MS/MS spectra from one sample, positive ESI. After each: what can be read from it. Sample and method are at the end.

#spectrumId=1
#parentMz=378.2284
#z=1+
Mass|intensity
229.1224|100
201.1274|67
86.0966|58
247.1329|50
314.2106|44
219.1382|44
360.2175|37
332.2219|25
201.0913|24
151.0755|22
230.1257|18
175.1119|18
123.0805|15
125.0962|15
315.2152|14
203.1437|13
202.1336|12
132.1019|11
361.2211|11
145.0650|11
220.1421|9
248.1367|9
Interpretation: Likely formula C21H31NO5 ([M+H]+, ion C21H32NO5+). (p = 0.96). RT 214 s.
Fragment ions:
- 86.0966 C5H12N+
- 123.0805 C8H11O+
- 125.0962 C8H13O+
- 132.1019 C6H14NO2+
- 145.0650 C10H9O+
- 151.0755 C9H11O2+
- 175.1119 C12H15O+
- 201.0913 C13H13O2+
- 201.1274 C14H17O+
- 203.1437 C14H19O+
- 219.1382 C14H19O2+
- 229.1224 C15H17O2+
- 247.1329 C15H19O3+
- 314.2106 C20H28NO2+ (loss of CH2O2 + H2O)
- 332.2219 C20H30NO3+ (loss of CH2O2)
- 360.2175 C21H30NO4+ (loss of H2O)

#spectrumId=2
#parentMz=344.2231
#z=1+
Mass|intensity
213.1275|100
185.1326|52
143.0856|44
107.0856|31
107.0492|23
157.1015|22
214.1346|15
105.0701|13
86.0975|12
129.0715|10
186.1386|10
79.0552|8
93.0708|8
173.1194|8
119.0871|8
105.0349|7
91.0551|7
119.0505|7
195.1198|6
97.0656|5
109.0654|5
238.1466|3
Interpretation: Ion formula C21H30NO3+; adduct and structure open. (p = 0.93). RT 212 s.
Fragment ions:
- 79.0552 C6H7+
- 86.0975 C5H12N+
- 91.0551 C7H7+
- 93.0708 C7H9+
- 97.0656 C6H9O+
- 105.0701 C8H9+
- 107.0492 C7H7O+
- 107.0856 C8H11+
- 109.0654 C7H9O+
- 143.0856 C11H11+
- 157.1015 C12H13+
- 185.1326 C14H17+
- 213.1275 C15H17O+
- 214.1346 C15H18O+•

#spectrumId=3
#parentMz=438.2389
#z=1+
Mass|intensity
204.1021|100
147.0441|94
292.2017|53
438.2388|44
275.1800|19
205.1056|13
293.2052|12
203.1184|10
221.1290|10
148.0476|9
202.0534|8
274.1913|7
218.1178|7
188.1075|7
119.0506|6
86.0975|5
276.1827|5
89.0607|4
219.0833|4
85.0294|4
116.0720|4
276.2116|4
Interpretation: Level 3: C25H31N3O4 | [M+H]+ | Dicoumaroyl Spermidine or isomer | O=C(C=Cc1ccc(O)cc1)NCCCCNCCCNC(=O)C=Cc1ccc(O)cc1. RT 168 s.
Fragment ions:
- 147.0441 C9H7O2+
- 203.1184 C12H15N2O+
- 204.1021 C12H14NO2+
- 221.1290 C12H17N2O2+
- 274.1913 C16H24N3O+
- 275.1800 C21H23+
- 292.2017 C16H26N3O2+
- 438.2388 C25H32N3O4+ precursor

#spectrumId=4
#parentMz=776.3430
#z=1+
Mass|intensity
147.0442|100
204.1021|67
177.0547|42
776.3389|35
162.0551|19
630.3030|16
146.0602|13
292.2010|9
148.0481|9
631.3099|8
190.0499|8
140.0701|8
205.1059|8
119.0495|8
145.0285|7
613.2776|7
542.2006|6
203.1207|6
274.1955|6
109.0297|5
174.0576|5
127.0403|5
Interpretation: Likely formula C41H49N3O12 ([M+H]+, ion C41H50N3O12+). (p = 0.93). RT 171 s.
Fragment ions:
- 119.0495 C8H7O+
- 140.0701 C7H10NO2+
- 145.0285 C9H5O2+
- 146.0602 C9H8NO+
- 147.0442 C9H7O2+
- 162.0551 C9H8NO2+
- 177.0547 C10H9O3+
- 190.0499 C10H8NO3+
- 204.1021 C12H14NO2+
- 292.2010 C16H26N3O2+
- 630.3030 C32H44N3O10+
- 776.3389 C41H50N3O12+ precursor

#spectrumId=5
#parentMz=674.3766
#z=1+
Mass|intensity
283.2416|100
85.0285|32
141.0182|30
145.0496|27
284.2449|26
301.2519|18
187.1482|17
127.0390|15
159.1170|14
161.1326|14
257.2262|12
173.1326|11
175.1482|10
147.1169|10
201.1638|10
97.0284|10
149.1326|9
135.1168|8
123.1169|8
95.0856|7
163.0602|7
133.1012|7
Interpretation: Likely formula C33H52O13 ([M+NH4]+, ion C33H56NO13+). (p = 0.92). RT 197 s.
Fragment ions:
- 85.0285 C4H5O2+
- 95.0856 C7H11+
- 97.0284 C5H5O2+
- 123.1169 C9H15+
- 127.0390 C6H7O3+
- 133.1012 C10H13+
- 135.1168 C10H15+
- 141.0182 C6H5O4+
- 145.0496 C6H9O4+
- 147.1169 C11H15+
- 149.1326 C11H17+
- 159.1170 C12H15+
- 161.1326 C12H17+
- 163.0602 C6H11O5+
- 173.1326 C13H17+
- 175.1482 C13H19+
- 187.1482 C14H19+
- 201.1638 C15H21+
- 257.2262 C19H29+
- 283.2416 C21H31+
- 301.2519 C21H33O+

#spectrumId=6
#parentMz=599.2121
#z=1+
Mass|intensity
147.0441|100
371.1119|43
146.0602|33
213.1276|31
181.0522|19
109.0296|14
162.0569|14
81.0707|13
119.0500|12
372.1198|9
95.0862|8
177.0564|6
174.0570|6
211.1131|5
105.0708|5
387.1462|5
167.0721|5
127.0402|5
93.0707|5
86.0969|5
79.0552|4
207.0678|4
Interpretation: Likely formula C31H34O12 ([M+H]+, ion C31H35O12+). This ion alone may not settle the call. (p = 0.92). RT 218 s.
Fragment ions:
- 79.0552 C6H7+
- 81.0707 C6H9+
- 93.0707 C7H9+
- 95.0862 C7H11+
- 105.0708 C8H9+
- 119.0500 C8H7O+
- 147.0441 C9H7O2+
- 213.1276 C15H17O+
- 371.1119 C20H19O7+

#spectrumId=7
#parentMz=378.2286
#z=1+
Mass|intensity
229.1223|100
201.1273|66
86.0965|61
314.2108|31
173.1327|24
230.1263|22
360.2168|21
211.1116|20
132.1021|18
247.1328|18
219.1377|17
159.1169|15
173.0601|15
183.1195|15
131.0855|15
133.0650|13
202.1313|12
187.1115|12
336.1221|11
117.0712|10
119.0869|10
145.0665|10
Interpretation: Likely formula C21H31NO5 ([M+H]+, ion C21H32NO5+). (p = 0.94). RT 187 s.
Fragment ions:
- 86.0965 C5H12N+
- 131.0855 C10H11+
- 132.1021 C6H14NO2+
- 133.0650 C9H9O+
- 159.1169 C12H15+
- 173.0601 C11H9O2+
- 173.1327 C13H17+
- 187.1115 C13H15O+
- 201.1273 C14H17O+
- 219.1377 C14H19O2+
- 229.1223 C15H17O2+
- 247.1328 C15H19O3+
- 314.2108 C20H28NO2+ (loss of CH2O2 + H2O)
- 360.2168 C21H30NO4+ (loss of H2O)

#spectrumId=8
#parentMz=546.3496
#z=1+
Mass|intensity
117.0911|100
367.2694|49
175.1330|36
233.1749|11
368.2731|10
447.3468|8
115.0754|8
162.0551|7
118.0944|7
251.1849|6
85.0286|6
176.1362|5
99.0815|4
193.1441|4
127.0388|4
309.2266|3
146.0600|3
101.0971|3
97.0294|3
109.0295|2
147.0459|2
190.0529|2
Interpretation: Likely formula C24H48O12 ([M+NH4]+, ion C24H52NO12+). (p = 0.96). RT 168 s.
Fragment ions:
- 85.0286 C4H5O2+
- 115.0754 C6H11O2+
- 117.0911 C6H13O2+
- 162.0551 C9H8NO2+
- 175.1330 C9H19O3+
- 233.1749 C12H25O4+
- 251.1849 C12H27O5+
- 367.2694 C18H39O7+
Possible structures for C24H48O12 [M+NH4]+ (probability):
- CC(CO)OCC(C)OCC(C)OCC(C)OCC(C)OCC(C)OC1OC(CO)C(O)C(O)C1O (in silico) 0.08
- CC(O)COC(C)COC(C)COC(C)COC(C)COC(C)COC1OC(CO)C(O)C(O)C1O (in silico) 0.08
- something else 0.84

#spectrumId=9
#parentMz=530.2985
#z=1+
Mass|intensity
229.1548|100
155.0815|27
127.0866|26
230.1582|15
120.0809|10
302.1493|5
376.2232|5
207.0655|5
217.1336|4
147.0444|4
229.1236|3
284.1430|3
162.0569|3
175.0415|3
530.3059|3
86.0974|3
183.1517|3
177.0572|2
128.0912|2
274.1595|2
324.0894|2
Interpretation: Likely formula C27H39N5O6 ([M+H]+, ion C27H40N5O6+). Class: Polypeptides. (p = 0.97). RT 170 s.
Fragment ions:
- 120.0809 C8H10N+
- 127.0866 C6H11N2O+
- 155.0815 C7H11N2O2+
- 207.0655 C11H11O4+
- 229.1548 C11H21N2O3+
- 302.1493 C16H20N3O3+
- 376.2232 C20H30N3O4+
Possible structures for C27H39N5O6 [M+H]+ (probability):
- CCC(C)C(NC(=O)C1CCCN1C(=O)C(Cc1ccccc1)NC(=O)C1CCCN1C(=O)CN)C(=O)O 0.49
- CC(C)CC(NC(=O)C1CCCN1C(=O)C(Cc1ccccc1)NC(=O)C1CCCN1C(=O)CN)C(=O)O 0.21
- something else 0.30

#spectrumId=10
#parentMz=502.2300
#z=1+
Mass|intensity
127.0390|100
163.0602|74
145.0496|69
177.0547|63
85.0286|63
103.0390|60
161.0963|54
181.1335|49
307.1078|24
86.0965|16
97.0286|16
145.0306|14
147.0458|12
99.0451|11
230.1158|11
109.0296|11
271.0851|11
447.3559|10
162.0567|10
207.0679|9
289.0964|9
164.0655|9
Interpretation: Likely formula C23H32O11 ([M+NH4]+, ion C23H36NO11+). (p = 0.92). RT 167 s.
Fragment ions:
- 85.0286 C4H5O2+
- 97.0286 C5H5O2+
- 103.0390 C4H7O3+
- 127.0390 C6H7O3+
- 145.0496 C6H9O4+
- 161.0963 C11H13O+
- 163.0602 C6H11O5+
- 177.0547 C10H9O3+
- 271.0851 C15H13NO4+•

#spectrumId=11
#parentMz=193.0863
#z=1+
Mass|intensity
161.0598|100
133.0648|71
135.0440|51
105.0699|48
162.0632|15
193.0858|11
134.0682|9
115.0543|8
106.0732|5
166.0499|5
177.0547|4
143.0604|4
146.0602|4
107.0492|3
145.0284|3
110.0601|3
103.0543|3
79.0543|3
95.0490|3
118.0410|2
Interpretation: Ion formula C11H13O3+; adduct and structure open. Class: Phenols. (p = 1.00). RT 188 s.
Fragment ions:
- 105.0699 C8H9+ (loss of C3H4O3)
- 115.0543 C9H7+ (loss of C2H6O3)
- 133.0648 C9H9O+ (loss of C2H4O2)
- 135.0440 C8H7O2+ (loss of C3H6O)
- 161.0598 C10H9O2+ (loss of CH4O)
- 177.0547 C10H9O3+ (loss of CH4)
- 193.0858 C11H13O3+ precursor

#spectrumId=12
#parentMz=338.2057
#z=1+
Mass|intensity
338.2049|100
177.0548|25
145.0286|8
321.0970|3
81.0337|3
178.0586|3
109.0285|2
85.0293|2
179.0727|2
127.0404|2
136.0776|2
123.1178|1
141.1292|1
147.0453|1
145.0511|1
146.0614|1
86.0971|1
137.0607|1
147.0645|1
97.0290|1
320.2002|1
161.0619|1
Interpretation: Likely formula C15H29N3O4 ([M+Na]+, ion C15H29N3NaO4+). This ion alone may not settle the call. (p = 0.92). RT 162 s.
Fragment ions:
- 81.0337 C5H5O+
- 85.0293 C4H5O2+
- 109.0285 C6H5O2+
- 145.0286 C9H5O2+
- 177.0548 C10H9O3+
- 338.2049 C15H29N3NaO4+ precursor

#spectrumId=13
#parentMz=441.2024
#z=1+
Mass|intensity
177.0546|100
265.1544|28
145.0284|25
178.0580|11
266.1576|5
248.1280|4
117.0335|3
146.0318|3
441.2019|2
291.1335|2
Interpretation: [M+H]+, C24H28N2O6, COc1cc(C=CC(=O)NCCCCNC(=O)C=Cc2ccc(O)c(OC)c2)ccc1O, Diferuloyl putrescine [level 2]. RT 193 s.
Fragment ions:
- 117.0335 C8H5O+
- 145.0284 C9H5O2+
- 177.0546 C10H9O3+ feruloyl acylium
- 248.1280 C14H18NO3+ from *CCCCNC(=O)C=Cc1ccc(O)c(OC)c1
- 265.1544 C14H21N2O3+ from *NCCCCNC(=O)C=Cc1ccc(O)c(OC)c1
- 291.1335 C15H19N2O4+ from *C(=O)NCCCCNC(=O)C=Cc1ccc(O)c(OC)c1
- 441.2019 C24H29N2O6+ precursor

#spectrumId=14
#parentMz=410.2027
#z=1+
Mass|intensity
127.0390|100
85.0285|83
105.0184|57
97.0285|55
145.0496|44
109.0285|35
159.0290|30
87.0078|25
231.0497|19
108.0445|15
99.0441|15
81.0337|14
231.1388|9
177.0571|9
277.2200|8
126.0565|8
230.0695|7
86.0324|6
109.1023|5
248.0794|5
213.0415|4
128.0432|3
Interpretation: Likely formula C17H28O10 ([M+NH4]+, ion C17H32NO10+). (p = 0.91). RT 204 s.
Fragment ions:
- 81.0337 C5H5O+
- 85.0285 C4H5O2+
- 87.0078 C3H3O3+
- 97.0285 C5H5O2+
- 99.0441 C5H7O2+
- 105.0184 C3H5O4+
- 109.0285 C6H5O2+
- 127.0390 C6H7O3+
- 145.0496 C6H9O4+
- 159.0290 C6H7O5+
- 231.1388 C15H19O2+
Possible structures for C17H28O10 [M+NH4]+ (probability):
- CCCCCCCC(=O)OC1OC(COC(=O)CC(=O)O)C(O)C(O)C1O (in silico) 0.19
- something else 0.81

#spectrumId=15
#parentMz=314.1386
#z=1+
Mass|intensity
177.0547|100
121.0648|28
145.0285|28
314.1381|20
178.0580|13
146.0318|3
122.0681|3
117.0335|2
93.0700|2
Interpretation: Putatively feruloyltyramine (C18H19NO4, [M+H]+): COc1cc(C=CC(=O)NCCc2ccc(O)cc2)ccc1O. RT 189 s.
Fragment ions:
- 93.0700 C7H9+
- 117.0335 C8H5O+
- 121.0648 C8H9O+ from *CCc1ccc(O)cc1
- 145.0285 C9H5O2+
- 177.0547 C10H9O3+ feruloyl acylium
- 314.1381 C18H20NO4+ precursor

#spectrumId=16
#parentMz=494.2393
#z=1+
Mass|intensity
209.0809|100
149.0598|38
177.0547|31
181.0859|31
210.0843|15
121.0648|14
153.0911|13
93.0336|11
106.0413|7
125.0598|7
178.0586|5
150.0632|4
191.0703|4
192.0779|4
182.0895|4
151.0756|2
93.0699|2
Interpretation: Likely formula C25H32O9 ([M+NH4]+, ion C25H36NO9+). (p = 0.99). RT 168 s.
Fragment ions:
- 93.0336 C6H5O+
- 121.0648 C8H9O+
- 125.0598 C7H9O2+
- 149.0598 C9H9O2+
- 153.0911 C9H13O2+
- 177.0547 C10H9O3+
- 181.0859 C10H13O3+
- 209.0809 C11H13O4+
Possible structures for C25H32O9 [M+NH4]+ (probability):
- COc1cc(C(OC(C)=O)C(C)Oc2c(OC)cc(C=CCO)cc2OC)cc(OC)c1OC 0.12
- something else 0.88

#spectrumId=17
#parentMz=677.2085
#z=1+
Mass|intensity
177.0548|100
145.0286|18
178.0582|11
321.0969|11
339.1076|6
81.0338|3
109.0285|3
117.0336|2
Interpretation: helonioside A, COc1cc(C=CC(=O)OCC2OC(CO)(OC3OC(CO)C(O)C(O)C3O)C(OC(=O)C=Cc3ccc(O)c(OC)c3)C2O)ccc1O or a close isomer (C32H38O17, [M+H-H2O]+). (p = 0.95). RT 169 s.
Fragment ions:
- 145.0286 C9H5O2+
- 177.0548 C10H9O3+
- 321.0969 C16H17O7+
- 339.1076 C16H19O8+

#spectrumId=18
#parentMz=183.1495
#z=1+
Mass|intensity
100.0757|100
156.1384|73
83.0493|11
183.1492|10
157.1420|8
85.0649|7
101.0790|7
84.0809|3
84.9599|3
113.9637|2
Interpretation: Likely formula C10H18N2O ([M+H]+, ion C10H19N2O+). (p = 0.98). RT 172 s.
Fragment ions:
- 83.0493 C5H7O+
- 85.0649 C5H9O+ (loss of C5H10N2)
- 100.0757 C5H10NO+ (loss of C5H9N)
- 156.1384 C9H18NO+ (loss of HCN)
- 183.1492 C10H19N2O+ precursor

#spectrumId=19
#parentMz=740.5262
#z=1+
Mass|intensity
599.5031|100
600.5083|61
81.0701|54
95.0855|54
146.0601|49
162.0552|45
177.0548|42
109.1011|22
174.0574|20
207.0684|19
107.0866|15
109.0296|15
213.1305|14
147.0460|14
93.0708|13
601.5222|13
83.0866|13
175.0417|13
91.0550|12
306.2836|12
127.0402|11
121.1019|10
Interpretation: Lipid: PE 36:4 (C41H74NO8P, [M+H]+). RT 202 s.
Fragment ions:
- 81.0701 C6H9+
- 91.0550 C7H7+
- 93.0708 C7H9+
- 95.0855 C7H11+
- 109.1011 C8H13+
- 121.1019 C9H13+
- 146.0601 C9H8NO+
- 162.0552 C9H8NO2+
- 177.0548 C10H9O3+
- 207.0684 C14H9NO+•
- 599.5031 C39H67O4+
- 601.5222 C39H69O4+

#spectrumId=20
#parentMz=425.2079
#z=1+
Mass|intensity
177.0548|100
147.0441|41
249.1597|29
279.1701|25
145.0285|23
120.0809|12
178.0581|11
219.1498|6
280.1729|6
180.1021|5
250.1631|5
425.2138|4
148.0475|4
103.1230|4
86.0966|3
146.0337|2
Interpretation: Likely formula C24H28N2O5 ([M+H]+, ion C24H29N2O5+). (p = 0.98). RT 200 s.
Fragment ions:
- 120.0809 C8H10N+
- 145.0285 C9H5O2+
- 147.0441 C9H7O2+
- 177.0548 C10H9O3+
- 180.1021 C10H14NO2+
- 219.1498 C13H19N2O+
- 249.1597 C14H21N2O2+
- 279.1701 C15H23N2O3+
Possible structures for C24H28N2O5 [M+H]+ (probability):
- COc1cc(C=CC(=O)NCCCCCNC(=O)C=Cc2ccc(O)cc2)ccc1O (in silico) 0.22
- something else 0.78

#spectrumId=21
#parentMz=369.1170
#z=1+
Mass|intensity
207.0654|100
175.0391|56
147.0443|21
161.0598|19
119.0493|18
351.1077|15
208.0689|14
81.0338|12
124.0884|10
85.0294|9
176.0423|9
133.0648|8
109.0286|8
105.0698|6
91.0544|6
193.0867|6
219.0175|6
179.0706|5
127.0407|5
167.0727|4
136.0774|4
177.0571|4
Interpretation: Ion formula C17H21O9+; adduct and structure open. (p = 1.00). RT 166 s.
Fragment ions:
- 81.0338 C5H5O+
- 85.0294 C4H5O2+
- 91.0544 C7H7+
- 105.0698 C8H9+
- 109.0286 C6H5O2+
- 119.0493 C8H7O+
- 133.0648 C9H9O+
- 147.0443 C9H7O2+
- 161.0598 C10H9O2+
- 175.0391 C10H7O3+
- 179.0706 C10H11O3+
- 193.0867 C11H13O3+
- 207.0654 C11H11O4+
- 351.1077 C17H19O8+ (loss of H2O)

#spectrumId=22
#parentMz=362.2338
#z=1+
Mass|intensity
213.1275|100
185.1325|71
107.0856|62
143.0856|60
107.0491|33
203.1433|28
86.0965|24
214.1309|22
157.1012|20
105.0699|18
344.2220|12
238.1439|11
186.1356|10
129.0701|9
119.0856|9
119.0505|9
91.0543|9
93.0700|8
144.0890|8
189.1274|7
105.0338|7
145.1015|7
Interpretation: Ion formula C21H32NO4+; adduct and structure open. (p = 0.96). RT 211 s.
Fragment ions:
- 86.0965 C5H12N+
- 91.0543 C7H7+
- 93.0700 C7H9+
- 105.0338 C7H5O+
- 105.0699 C8H9+
- 107.0491 C7H7O+
- 107.0856 C8H11+
- 119.0856 C9H11+
- 129.0701 C10H9+
- 143.0856 C11H11+
- 145.1015 C11H13+
- 157.1012 C12H13+
- 185.1325 C14H17+
- 189.1274 C13H17O+
- 203.1433 C14H19O+
- 213.1275 C15H17O+
- 238.1439 C13H20NO3+
- 344.2220 C21H30NO3+ (loss of H2O)

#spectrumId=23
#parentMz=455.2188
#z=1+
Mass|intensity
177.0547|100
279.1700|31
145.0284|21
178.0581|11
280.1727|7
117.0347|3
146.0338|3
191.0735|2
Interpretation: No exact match. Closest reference: Diferuloyl putrescine, COc1cc(C=CC(=O)NCCCCNC(=O)C=Cc2ccc(O)c(OC)c2)ccc1O ([M+H]+ 441.2020), shifted by +14.0157 (+CH2). Likely C25H30N2O6, observed as [M+H]+. Probably one more CH2 (methylated form or homolog); the site is not known. The scaffold is a hypothesis. RT 204 s.
Fragment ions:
- 145.0284 C9H5O2+
- 177.0547 C10H9O3+
- 279.1700 C15H23N2O3+

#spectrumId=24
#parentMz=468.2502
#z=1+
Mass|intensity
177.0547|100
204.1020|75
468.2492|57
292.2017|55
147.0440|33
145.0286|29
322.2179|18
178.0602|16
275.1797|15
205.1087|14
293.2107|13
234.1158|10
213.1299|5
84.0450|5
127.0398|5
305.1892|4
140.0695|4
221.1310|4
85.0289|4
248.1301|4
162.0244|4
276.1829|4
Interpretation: Ion formula C26H34N3O5+; adduct and structure open. (p = 1.00). RT 207 s.
Fragment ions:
- 84.0450 C4H6NO+
- 127.0398 C6H7O3+
- 145.0286 C9H5O2+
- 147.0440 C9H7O2+
- 177.0547 C10H9O3+
- 204.1020 C12H14NO2+
- 275.1797 C21H23+
- 292.2017 C16H26N3O2+
- 293.2107 C18H29O3+
- 305.1892 C22H25O+
- 322.2179 C22H28NO+
- 468.2492 C26H34N3O5+ precursor

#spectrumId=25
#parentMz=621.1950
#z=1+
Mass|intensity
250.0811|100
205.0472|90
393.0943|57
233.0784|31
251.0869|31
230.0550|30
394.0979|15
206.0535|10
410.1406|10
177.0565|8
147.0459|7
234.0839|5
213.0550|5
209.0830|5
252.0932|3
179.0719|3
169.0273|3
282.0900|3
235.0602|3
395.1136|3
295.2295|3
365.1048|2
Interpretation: Likely formula C31H34O12 ([M+Na]+, ion C31H34NaO12+). (p = 0.97). RT 216 s.
Fragment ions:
- 205.0472 C9H10NaO4+
- 213.0550 C13H9O3+
- 230.0550 C11H11NaO4+•
- 233.0784 C11H14NaO4+
- 250.0811 C11H15NaO5+•
- 393.0943 C20H18NaO7+
Possible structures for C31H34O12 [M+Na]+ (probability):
- COc1cc(C(O)C(CO)Oc2c(OC)cc(C3Oc4c(O)cc(C=CC=O)cc4C3CO)cc2OC)cc(OC)c1O (in silico) 0.12
- COc1cc(C(O)C(CO)Oc2c(OC)cc(C3Oc4c(OC)cc(C=CC(=O)O)cc4C3CO)cc2OC)ccc1O (in silico) 0.03
- something else 0.85

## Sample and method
Source: Zea mays
Mass spectrometer: Q-Exactive
Preparation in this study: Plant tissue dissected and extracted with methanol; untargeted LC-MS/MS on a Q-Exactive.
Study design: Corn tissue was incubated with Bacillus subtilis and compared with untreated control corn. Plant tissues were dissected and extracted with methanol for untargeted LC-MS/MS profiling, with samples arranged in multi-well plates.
Treatment: untreated control
Material: corn plant tissue
Extract: methanol
Title: Corn-Bacillus Interaction V
Repository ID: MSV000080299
